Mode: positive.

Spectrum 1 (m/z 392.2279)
88.112 = 931 "C5H14N+", 97.065 = 661 "C6H9O+", 99.044 = 493 "C5H7O2+", 101.059 = 553 "C5H9O2+", 113.060 = 1000 "C6H9O2+", 149.024 = 580 "C8H5O3+"
ID: Tentative composition C18H34NO8+. (p = 0.74). Observed at 98 s. CE 30.

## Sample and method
Mass spectrometer: Thermo Orbitrap ID-X Tribrid
Sample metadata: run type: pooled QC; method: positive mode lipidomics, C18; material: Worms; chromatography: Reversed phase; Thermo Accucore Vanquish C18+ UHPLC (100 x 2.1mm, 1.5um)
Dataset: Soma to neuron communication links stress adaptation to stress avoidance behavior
